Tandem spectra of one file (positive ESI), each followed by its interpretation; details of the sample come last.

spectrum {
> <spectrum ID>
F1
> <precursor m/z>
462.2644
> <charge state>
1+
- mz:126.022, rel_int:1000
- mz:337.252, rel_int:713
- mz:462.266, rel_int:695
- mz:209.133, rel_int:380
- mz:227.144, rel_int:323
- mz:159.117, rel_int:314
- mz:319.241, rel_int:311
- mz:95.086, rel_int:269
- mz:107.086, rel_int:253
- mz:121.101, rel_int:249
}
Ion formula probably C26H40NO4S+. May be an in-source fragment. Confidence 0.64. Retention time: 204 s.
Peaks: 95.086 C7H11+; 107.086 C8H11+; 126.022 C2H8NO3S+; 159.117 C12H15+; 209.133 C16H17+; 227.144 C16H19O+; 319.241 C24H31+; 337.252 C24H33O+; 462.266 C26H40NO4S+ (precursor)

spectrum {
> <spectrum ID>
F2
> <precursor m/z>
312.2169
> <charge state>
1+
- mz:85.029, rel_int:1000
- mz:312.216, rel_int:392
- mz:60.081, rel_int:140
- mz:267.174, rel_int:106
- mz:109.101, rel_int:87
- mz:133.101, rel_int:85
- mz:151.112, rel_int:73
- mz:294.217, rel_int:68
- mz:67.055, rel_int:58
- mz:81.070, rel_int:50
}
CAR 10:2, C17H29NO4, [M+H]+; acylcarnitine by its class-specific fragments. Retention time: 205 s.
Peaks: 60.081 C3H10N+; 67.055 C5H7+; 81.070 C6H9+; 85.029 C4H5O2+; 109.101 C8H13+; 151.112 C10H15O+; 312.216 C17H30NO4+ (precursor)

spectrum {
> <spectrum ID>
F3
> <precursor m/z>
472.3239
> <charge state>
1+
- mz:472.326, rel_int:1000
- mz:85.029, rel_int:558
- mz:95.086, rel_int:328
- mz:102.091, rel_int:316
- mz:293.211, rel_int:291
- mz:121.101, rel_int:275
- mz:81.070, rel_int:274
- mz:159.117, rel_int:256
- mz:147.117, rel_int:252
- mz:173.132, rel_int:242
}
The ion is C25H46NO7+. Confidence 0.99. Retention time: 228 s.
Peaks: 81.070 C6H9+; 85.029 C4H5O2+; 95.086 C7H11+; 102.091 C5H12NO+; 147.117 C11H15+; 159.117 C12H15+; 173.132 C13H17+; 293.211 C18H29O3+; 472.326 C25H46NO7+ (precursor)

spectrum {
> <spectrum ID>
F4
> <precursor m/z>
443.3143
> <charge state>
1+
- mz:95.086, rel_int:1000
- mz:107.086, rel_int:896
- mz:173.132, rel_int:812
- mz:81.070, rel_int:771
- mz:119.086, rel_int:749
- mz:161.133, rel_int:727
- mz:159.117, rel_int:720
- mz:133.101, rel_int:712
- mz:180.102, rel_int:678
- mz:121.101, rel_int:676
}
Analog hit: Asiatic Acid | CC1CCC2(C(=O)O)CCC3(C)C(=CCC4C5(C)CC(O)C(O)C(C)(CO)C5CCC43C)C2C1C | [M+H-H2O]+ | delta -28.0313 | -C2H4. Ion formula C28H43O4+. The formula is firmer than the structure. Retention time: 232 s.
Peaks: 81.070 C6H9+; 95.086 C7H11+; 107.086 C8H11+; 119.086 C9H11+; 159.117 C12H15+; 161.133 C12H17+; 173.132 C13H17+

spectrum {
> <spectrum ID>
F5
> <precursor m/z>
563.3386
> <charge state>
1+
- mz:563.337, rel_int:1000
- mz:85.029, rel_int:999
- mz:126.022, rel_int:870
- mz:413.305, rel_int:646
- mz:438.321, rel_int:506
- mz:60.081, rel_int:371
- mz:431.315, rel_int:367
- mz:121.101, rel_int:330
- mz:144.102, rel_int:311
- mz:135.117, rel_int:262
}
Ion C27H51N2O8S+, likely [M+H]+ of C27H50N2O8S; structure open. Confidence 0.94. Retention time: 238 s.
Ranked candidates for C27H50N2O8S [M+H]+: C[N+](C)(C)CC(CC(=O)[O-])OC(=O)CCCCCCCC=CCCCCCCCC(=O)NCCS(=O)(=O)O (in silico) 19%; something else 81%
Peaks: 60.081 C3H10N+; 85.029 C4H5O2+; 126.022 C2H8NO3S+; 135.117 C10H15+; 144.102 C7H14NO2+; 438.321 C25H44NO5+; 563.337 C27H51N2O8S+ (precursor)

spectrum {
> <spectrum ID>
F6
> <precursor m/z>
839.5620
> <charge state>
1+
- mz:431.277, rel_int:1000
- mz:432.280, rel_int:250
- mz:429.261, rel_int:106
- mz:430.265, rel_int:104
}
The ion is C48H80NaO10+. Likely class: Steroids and steroid derivatives. Confidence 1.00. Retention time: 239 s.

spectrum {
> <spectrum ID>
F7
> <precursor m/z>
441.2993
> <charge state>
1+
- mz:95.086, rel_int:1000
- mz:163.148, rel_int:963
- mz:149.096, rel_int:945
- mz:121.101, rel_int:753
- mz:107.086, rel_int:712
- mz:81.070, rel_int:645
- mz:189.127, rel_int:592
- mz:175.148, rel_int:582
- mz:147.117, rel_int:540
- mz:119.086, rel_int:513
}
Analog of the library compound (CC1(C(=O)O)CCC2(C)CCC3(C)C(=C2C1)CC(=O)C1C2(C)CCC(=O)C(C)(C)C2CCC13C); mass difference -28.0313, -C2H4. Likely C28H40O4, observed as [M+H]+. The scaffold is a hypothesis. Retention time: 242 s.
Peaks: 81.070 C6H9+; 95.086 C7H11+; 107.086 C8H11+; 119.086 C9H11+; 147.117 C11H15+; 149.096 C10H13O+; 163.148 C12H19+; 175.148 C13H19+; 189.127 C13H17O+

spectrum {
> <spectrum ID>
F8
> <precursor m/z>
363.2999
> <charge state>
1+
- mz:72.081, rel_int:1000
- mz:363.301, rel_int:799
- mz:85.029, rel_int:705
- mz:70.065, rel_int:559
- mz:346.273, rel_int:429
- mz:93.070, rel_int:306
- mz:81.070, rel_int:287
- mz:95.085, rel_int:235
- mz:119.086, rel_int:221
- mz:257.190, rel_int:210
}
Ion formula probably C22H39N2O2+. Confidence 0.76. Retention time: 247 s.
Peaks: 70.065 C4H8N+; 72.081 C4H10N+; 81.070 C6H9+; 85.029 C4H5O2+; 93.070 C7H9+; 95.085 C7H11+; 119.086 C9H11+; 346.273 C22H36NO2+ (loss of NH3); 363.301 C22H39N2O2+ (precursor)

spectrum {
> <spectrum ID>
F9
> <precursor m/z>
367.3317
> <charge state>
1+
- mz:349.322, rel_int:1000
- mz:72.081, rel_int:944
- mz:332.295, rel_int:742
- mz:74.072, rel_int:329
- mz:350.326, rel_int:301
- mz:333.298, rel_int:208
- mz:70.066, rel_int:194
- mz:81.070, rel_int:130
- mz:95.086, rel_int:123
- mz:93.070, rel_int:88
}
The ion is C22H43N2O2+. Confidence 0.99. Retention time: 251 s.
Peaks: 70.066 C4H8N+; 72.081 C4H10N+; 81.070 C6H9+; 93.070 C7H9+; 95.086 C7H11+; 332.295 C22H38NO+ (loss of H2O + NH3); 349.322 C22H41N2O+ (loss of H2O)

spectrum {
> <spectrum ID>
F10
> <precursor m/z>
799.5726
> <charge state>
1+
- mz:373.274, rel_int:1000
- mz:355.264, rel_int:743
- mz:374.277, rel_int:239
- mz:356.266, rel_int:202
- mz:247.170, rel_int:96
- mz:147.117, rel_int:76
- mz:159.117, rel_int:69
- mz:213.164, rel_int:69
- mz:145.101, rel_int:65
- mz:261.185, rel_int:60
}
The ion is C48H79O9+. This ion alone may not settle the call. Confidence 0.93. Retention time: 258 s.
Peaks: 145.101 C11H13+; 147.117 C11H15+; 159.117 C12H15+; 213.164 C16H21+; 247.170 C16H23O2+; 261.185 C17H25O2+; 355.264 C24H35O2+; 373.274 C24H37O3+

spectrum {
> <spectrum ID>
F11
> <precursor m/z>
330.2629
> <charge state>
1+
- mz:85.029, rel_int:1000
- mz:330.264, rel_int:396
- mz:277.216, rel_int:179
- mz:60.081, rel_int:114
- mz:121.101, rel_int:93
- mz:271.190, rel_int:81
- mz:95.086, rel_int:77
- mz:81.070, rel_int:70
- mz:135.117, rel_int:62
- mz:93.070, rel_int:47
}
Level 3: CAR 11:0 | C18H35NO4 | [M+H]+. Retention time: 262 s.
Peaks: 60.081 C3H10N+; 81.070 C6H9+; 85.029 C4H5O2+; 93.070 C7H9+; 95.086 C7H11+; 135.117 C10H15+; 271.190 C15H27O4+ (loss of C3H9N); 277.216 C18H29O2+ (loss of 2 H2O + NH3); 330.264 C18H36NO4+ (precursor)

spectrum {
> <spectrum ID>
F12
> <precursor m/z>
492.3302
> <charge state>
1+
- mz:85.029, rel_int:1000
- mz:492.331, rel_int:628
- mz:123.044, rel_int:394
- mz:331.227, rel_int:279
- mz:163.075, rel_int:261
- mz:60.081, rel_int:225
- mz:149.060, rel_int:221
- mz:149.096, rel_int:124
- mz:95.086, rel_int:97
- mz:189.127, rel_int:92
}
Ion C28H46NO6+, likely [M+H]+ of C28H45NO6; structure open. Confidence 0.86. Retention time: 264 s.
Ranked candidates for C28H45NO6 [M+H]+: C[N+](C)(C)CC(CC(=O)[O-])OC(=O)CCCCCC=CCCCCCCCc1cc(O)cc(O)c1 (in silico) 18%; something else 82%
Peaks: 60.081 C3H10N+; 85.029 C4H5O2+; 95.086 C7H11+; 123.044 C7H7O2+; 149.060 C9H9O2+; 149.096 C10H13O+; 163.075 C10H11O2+; 189.127 C13H17O+; 331.227 C21H31O3+; 492.331 C28H46NO6+ (precursor)

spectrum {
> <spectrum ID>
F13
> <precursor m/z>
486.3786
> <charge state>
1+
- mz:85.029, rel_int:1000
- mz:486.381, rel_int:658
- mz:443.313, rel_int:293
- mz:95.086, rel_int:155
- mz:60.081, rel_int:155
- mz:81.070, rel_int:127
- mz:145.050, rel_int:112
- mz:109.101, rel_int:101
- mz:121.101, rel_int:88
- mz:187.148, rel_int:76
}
CAR 20:1;O2, C27H51NO6, [M+H]+; acylcarnitine by its class-specific fragments. Retention time: 275 s.
Peaks: 60.081 C3H10N+; 81.070 C6H9+; 85.029 C4H5O2+; 95.086 C7H11+; 109.101 C8H13+; 145.050 C6H9O4+; 187.148 C14H19+; 486.381 C27H52NO6+ (precursor)

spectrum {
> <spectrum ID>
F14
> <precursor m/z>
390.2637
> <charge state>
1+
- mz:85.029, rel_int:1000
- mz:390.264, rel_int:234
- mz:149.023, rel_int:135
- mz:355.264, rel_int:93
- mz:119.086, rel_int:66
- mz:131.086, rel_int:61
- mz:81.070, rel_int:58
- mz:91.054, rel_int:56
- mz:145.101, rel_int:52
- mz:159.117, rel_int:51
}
The ion is C23H36NO4+. Likely class: Fatty Acyls. Confidence 0.99. Retention time: 280 s.
Peaks: 81.070 C6H9+; 85.029 C4H5O2+; 91.054 C7H7+; 119.086 C9H11+; 131.086 C10H11+; 145.101 C11H13+; 149.023 C8H5O3+; 159.117 C12H15+; 390.264 C23H36NO4+ (precursor)

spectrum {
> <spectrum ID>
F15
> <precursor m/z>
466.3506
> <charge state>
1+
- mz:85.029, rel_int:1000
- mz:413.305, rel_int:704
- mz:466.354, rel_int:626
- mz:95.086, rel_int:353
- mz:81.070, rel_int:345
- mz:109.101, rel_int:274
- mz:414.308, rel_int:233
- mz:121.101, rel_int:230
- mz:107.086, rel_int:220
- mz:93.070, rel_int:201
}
[M+H]+ of CAR 20:3;O, C27H47NO5 (rule-based lipid annotation). Only the carbons, unsaturation and extra oxygens of the chain are known. Retention time: 304 s.
Peaks: 81.070 C6H9+; 85.029 C4H5O2+; 93.070 C7H9+; 95.086 C7H11+; 107.086 C8H11+; 109.101 C8H13+; 413.305 C27H41O3+ (loss of 2 H2O + NH3); 466.354 C27H48NO5+ (precursor)

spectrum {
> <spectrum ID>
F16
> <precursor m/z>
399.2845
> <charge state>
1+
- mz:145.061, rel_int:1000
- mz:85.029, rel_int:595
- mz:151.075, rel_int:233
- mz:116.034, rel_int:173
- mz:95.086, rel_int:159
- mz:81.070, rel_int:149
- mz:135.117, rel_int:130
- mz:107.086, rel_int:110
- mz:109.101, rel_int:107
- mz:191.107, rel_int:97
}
The ion is C21H39N2O5+. This ion alone may not settle the call. Confidence 0.91. Retention time: 306 s.
Peaks: 81.070 C6H9+; 85.029 C4H5O2+; 95.086 C7H11+; 107.086 C8H11+; 109.101 C8H13+; 116.034 C4H6NO3+; 135.117 C10H15+; 145.061 C5H9N2O3+; 151.075 C9H11O2+; 191.107 C12H15O2+

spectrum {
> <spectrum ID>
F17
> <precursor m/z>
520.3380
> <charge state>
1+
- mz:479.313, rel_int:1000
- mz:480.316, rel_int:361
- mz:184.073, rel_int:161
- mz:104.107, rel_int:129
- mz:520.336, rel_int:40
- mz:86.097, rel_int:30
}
The ion is C26H51NO7P+. Confidence 0.95. Retention time: 306 s.
Peaks: 104.107 C5H14NO+; 184.073 C5H15NO4P+; 479.313 C24H48O7P+ (loss of C2H3N); 520.336 C26H51NO7P+ (precursor)

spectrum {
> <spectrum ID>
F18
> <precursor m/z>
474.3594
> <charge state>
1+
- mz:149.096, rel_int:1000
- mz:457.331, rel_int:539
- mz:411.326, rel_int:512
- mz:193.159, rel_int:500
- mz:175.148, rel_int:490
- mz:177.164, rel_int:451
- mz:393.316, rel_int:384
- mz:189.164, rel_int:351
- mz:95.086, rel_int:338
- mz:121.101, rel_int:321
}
Ion C29H48NO4+, likely [M+NH4]+ of C29H44O4; structure open. Confidence 0.98. Retention time: 306 s.
Peaks: 95.086 C7H11+; 149.096 C10H13O+; 175.148 C13H19+; 177.164 C13H21+; 189.164 C14H21+; 193.159 C13H21O+; 393.316 C28H41O+ (loss of CH7NO3); 411.326 C28H43O2+ (loss of CH5NO2); 457.331 C29H45O4+ (loss of NH3)

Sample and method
Species: Mus musculus
MS platform: Q Exactive
Preparation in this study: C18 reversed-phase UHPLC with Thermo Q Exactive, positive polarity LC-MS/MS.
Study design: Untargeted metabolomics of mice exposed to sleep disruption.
Treatment: sleep disruption (group not specified)
Method: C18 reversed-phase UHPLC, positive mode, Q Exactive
Strain: C57BL/6N
Study: ONR MouseStudy
